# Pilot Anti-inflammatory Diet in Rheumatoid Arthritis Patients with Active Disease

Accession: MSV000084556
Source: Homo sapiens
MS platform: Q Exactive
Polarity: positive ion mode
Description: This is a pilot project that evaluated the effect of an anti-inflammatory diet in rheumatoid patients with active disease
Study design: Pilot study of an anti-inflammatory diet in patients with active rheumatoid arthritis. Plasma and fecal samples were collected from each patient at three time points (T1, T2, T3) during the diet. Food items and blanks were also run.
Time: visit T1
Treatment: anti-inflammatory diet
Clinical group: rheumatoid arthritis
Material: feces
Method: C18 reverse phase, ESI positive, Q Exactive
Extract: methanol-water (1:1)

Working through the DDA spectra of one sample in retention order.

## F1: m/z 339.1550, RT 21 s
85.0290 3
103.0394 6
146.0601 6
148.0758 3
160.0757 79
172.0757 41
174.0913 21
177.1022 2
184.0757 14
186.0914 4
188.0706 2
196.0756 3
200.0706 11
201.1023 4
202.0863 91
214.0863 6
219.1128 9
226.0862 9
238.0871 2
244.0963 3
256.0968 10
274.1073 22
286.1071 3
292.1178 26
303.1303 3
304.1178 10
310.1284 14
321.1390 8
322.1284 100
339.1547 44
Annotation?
Likely formula C16H22N2O6 ([M+H]+, ion C16H23N2O6+).
Peaks: 339.1547: C16H23N2O6+ (precursor); 322.1284: C16H20NO6+ loss of NH3; 310.1284: C15H20NO6+ loss of CH3N; 304.1178: C16H18NO5+ loss of H2O + NH3; 292.1178: C15H18NO5+ loss of CH5NO; 274.1073: C15H16NO4+ loss of CH7NO2; 256.0968: C15H14NO3+ loss of CH9NO3; 226.0862: C14H12NO2+; 219.1128: C12H15N2O2+; 214.0863: C13H12NO2+; 202.0863: C12H12NO2+; 186.0914: C12H12NO+; 184.0757: C12H10NO+; 174.0913: C11H12NO+; 172.0757: C11H10NO+; 160.0757: C10H10NO+; 146.0601: C9H8NO+; 103.0394: C4H7O3+

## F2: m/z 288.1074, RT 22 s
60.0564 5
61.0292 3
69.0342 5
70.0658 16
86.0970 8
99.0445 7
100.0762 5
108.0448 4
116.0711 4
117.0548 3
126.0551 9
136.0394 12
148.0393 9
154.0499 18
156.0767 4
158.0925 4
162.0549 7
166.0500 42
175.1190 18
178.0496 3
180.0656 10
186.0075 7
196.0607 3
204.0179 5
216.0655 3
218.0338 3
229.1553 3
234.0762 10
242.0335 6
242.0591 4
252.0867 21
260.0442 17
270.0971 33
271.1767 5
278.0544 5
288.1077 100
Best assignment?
Likely formula C12H17NO7 ([M+H]+, ion C12H18NO7+). Likely class: Benzene and substituted derivatives.
Chance of each structure for C12H17NO7 [M+H]+: O=C(O)c1ccc(O)c(NCC(O)C(O)C(O)CO)c1, p=0.30; none of these, p=0.70
Peaks: 288.1077: C12H18NO7+ (precursor); 270.0971: C12H16NO6+ loss of H2O; 252.0867: C12H14NO5+ loss of 2 H2O; 234.0762: C12H12NO4+ loss of 3 H2O; 216.0655: C12H10NO3+ loss of H8O4; 196.0607: C9H10NO4+ loss of C3H8O3; 180.0656: C9H10NO3+; 178.0496: C9H8NO3+; 166.0500: C8H8NO3+; 162.0549: C9H8NO2+; 154.0499: C7H8NO3+; 148.0393: C8H6NO2+; 136.0394: C7H6NO2+; 126.0551: C6H8NO2+; 117.0548: C5H9O3+; 116.0711: C5H10NO2+; 108.0448: C6H6NO+; 100.0762: C5H10NO+; 99.0445: C5H7O2+; 86.0970: C5H12N+; 70.0658: C4H8N+; 69.0342: C4H5O+; 61.0292: C2H5O2+

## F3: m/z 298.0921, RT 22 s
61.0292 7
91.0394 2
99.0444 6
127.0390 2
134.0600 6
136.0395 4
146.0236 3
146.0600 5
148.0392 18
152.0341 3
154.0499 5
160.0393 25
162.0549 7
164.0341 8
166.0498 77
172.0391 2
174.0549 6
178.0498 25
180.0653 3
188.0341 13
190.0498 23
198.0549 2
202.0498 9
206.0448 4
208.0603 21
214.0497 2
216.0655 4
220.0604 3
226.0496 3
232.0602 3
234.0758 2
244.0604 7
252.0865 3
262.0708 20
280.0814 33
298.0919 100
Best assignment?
Level 3: related to the [M+H]+ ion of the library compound, CC(O)(CC(Nc1cc(C(=O)O)ccc1O)C(=O)O)C(=O)O, with -O (-15.9949 Da). Ion C13H16NO7+, neutral C13H15NO7. The formula is firmer than the structure.
Peaks: 298.0919: C13H16NO7+ (precursor); 280.0814: C13H14NO6+ loss of H2O; 262.0708: C13H12NO5+ loss of 2 H2O; 252.0865: C12H14NO5+ loss of CH2O2; 244.0604: C13H10NO4+ loss of 3 H2O; 234.0758: C12H12NO4+ loss of CH2O2 + H2O; 232.0602: C12H10NO4+ loss of CH6O3; 216.0655: C12H10NO3+ loss of CH6O4; 214.0497: C12H8NO3+ loss of CH8O4; 208.0603: C10H10NO4+ loss of C3H6O3; 206.0448: C10H8NO4+ loss of C3H8O3; 198.0549: C12H8NO2+; 190.0498: C10H8NO3+; 180.0653: C9H10NO3+; 178.0498: C9H8NO3+; 174.0549: C10H8NO2+; 172.0391: C10H6NO2+; 166.0498: C8H8NO3+; 164.0341: C8H6NO3+; 162.0549: C9H8NO2+; 160.0393: C9H6NO2+; 154.0499: C7H8NO3+; 152.0341: C7H6NO3+; 148.0392: C8H6NO2+; 146.0600: C9H8NO+; 136.0395: C7H6NO2+; 134.0600: C8H8NO+
